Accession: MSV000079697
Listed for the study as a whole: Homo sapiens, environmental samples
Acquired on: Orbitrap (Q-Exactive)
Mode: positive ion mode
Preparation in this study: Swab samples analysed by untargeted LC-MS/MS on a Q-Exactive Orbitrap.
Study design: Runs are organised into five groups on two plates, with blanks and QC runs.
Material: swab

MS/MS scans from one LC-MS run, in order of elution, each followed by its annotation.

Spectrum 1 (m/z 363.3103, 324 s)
85.1017 : 17 "C6H13+" / 89.0602 : 100 / 90.0635 : 5 / 107.0706 : 6 "C4H11O3+" / 133.0859 : 38 / 143.1065 : 8 "C8H15O2+" / 151.0964 : 6 "C6H15O4+" / 177.1120 : 7 / 195.1226 : 19 "C8H19O5+" / 227.1999 : 5 / 243.0989 : 8 / 363.3096 : 7 "C20H43O5+ precursor"
Which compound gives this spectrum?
The ion is C20H43O5+. Likely class: Organooxygen compounds.

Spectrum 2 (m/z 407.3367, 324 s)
85.1017 : 19 "C6H13+" / 89.0602 : 100 / 90.0635 : 5 / 97.1016 : 4 "C7H13+" / 133.0859 : 47 / 177.1120 : 8 / 227.2003 : 26 / 239.1487 : 9 "C10H23O6+"
Best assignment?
[M+H]+ of C22H46O6. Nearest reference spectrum Laureth-5, CCCCCCCCCCCCOCCOCCOCCOCCOCCO; the fit is partial, so an isomer is as likely. Chain isomers are possible. (Organic oxygen compounds > Organooxygen compounds)

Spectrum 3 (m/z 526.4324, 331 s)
85.1017 : 30 "C6H13+" / 87.0445 : 5 "C4H7O2+" / 89.0602 : 100 / 90.0634 : 5 / 111.1170 : 5 "C8H15+" / 113.1326 : 4 "C8H17+" / 117.0911 : 6 "C6H13O2+" / 133.0859 : 75 / 134.0892 : 6 / 177.1120 : 23 / 221.1379 : 5 / 315.2890 : 4 / 327.2008 : 17 "C14H31O8+" / 509.4043 : 19 "C27H57O8+ loss of NH3" / 510.4078 : 7
Annotation?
Likely formula C27H56O8 ([M+NH4]+, ion C27H60NO8+). Likely class: Organooxygen compounds.
Ranked candidates for C27H56O8 [M+NH4]+: CCCCCCCCCCCCCOCCOCCOCCOCCOCCOCCOCCO 0.19 | CCCCCCCCCCCC(C)OCCOCCOCCOCCOCCOCCOCCO (in silico) 0.10 | none of these 0.71

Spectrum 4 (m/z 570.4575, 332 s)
85.1017 : 27 "C6H13+" / 87.0446 : 5 "C4H7O2+" / 89.0602 : 100 "C4H9O2+" / 90.0635 : 5 / 99.1172 : 5 "C7H15+" / 117.0912 : 6 "C6H13O2+" / 133.0859 : 69 "C6H13O3+" / 134.0892 : 5 / 177.1120 : 22 "C8H17O4+" / 221.1383 : 4 "C10H21O5+" / 371.2273 : 9 "C16H35O9+" / 553.4310 : 10 "C29H61O9+ loss of NH3" / 554.4339 : 4
Identity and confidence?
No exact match. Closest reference: Polidocanol, CCCCCCCCCCCCOCCOCCOCCOCCOCCOCCOCCOCCOCCO ([M+NH4]+ 600.4681), shifted by -30.0106 (-CH2O). Formula C29H60O9, [M+NH4]+. Treat the relationship as a lead only.

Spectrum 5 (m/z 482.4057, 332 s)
85.1017 : 29 "C6H13+" / 89.0602 : 100 / 90.0635 : 5 / 99.1172 : 4 "C7H15+" / 133.0859 : 68 / 134.0893 : 5 / 177.1120 : 22 / 283.1747 : 26 "C12H27O7+" / 284.1783 : 5 / 465.3786 : 21 "C25H53O7+ loss of NH3" / 466.3819 : 8
What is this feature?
Likely formula C25H52O7 ([M+NH4]+, ion C25H56NO7+). Likely class: Organooxygen compounds.
Ranked candidates for C25H52O7 [M+NH4]+: CCCCCCCCCCCCCOCCOCCOCCOCCOCCOCCO 0.30 | CC(C)CCCCCCCCCCOCCOCCOCCOCCOCCOCCO 0.09 | none of these 0.61

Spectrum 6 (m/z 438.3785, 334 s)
85.1017 : 28 "C6H13+" / 89.0602 : 100 / 90.0635 : 5 / 99.1172 : 4 "C7H15+" / 133.0860 : 73 / 134.0893 : 6 / 151.0964 : 6 "C6H15O4+" / 177.1120 : 15 / 195.1226 : 5 "C8H19O5+" / 239.1487 : 44 "C10H23O6+" / 240.1521 : 7 / 421.3522 : 31 "C23H49O6+ loss of NH3" / 422.3555 : 10
Annotation?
Likely formula C23H48O6 ([M+NH4]+, ion C23H52NO6+). Likely class: Organooxygen compounds.
Ranked candidates for C23H48O6 [M+NH4]+: 2-[2-[2-[2-(2-tridecoxyethoxy)ethoxy]ethoxy]ethoxy]ethanol, CCCCCCCCCCCCCOCCOCCOCCOCCOCCO 0.30 | none of these 0.70

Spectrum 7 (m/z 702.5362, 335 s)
85.1017 : 19 "C6H13+" / 87.0446 : 11 "C4H7O2+" / 89.0602 : 100 "C4H9O2+" / 90.0635 : 5 / 117.0912 : 9 "C6H13O2+" / 133.0860 : 63 "C6H13O3+" / 134.0893 : 4 / 177.1120 : 22 "C8H17O4+" / 183.2108 : 4 "C13H27+" / 221.1380 : 4 "C10H21O5+"
Identity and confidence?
Likely formula C35H72O12 ([M+NH4]+, ion C35H76NO12+). Likely class: Organooxygen compounds.
Ranked candidates for C35H72O12 [M+NH4]+: CCCCCCCCCCCCCOCCOCCOCCOCCOCCOCCOCCOCCOCCOCCOCCO 0.30 | CC(C)CCCCCCCCCCOCCOCCOCCOCCOCCOCCOCCOCCOCCOCCOCCO 0.08 | none of these 0.62

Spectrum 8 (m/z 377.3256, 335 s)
85.1017 : 31 "C6H13+" / 89.0602 : 100 / 90.0635 : 5 / 107.0706 : 7 "C4H11O3+" / 133.0860 : 48 / 151.0965 : 9 "C6H15O4+" / 177.1120 : 9 / 195.1226 : 50 "C8H19O5+" / 196.1259 : 5 / 377.3258 : 8 "C21H45O5+ precursor"
Annotation?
The ion is C21H45O5+. Likely class: Organooxygen compounds.
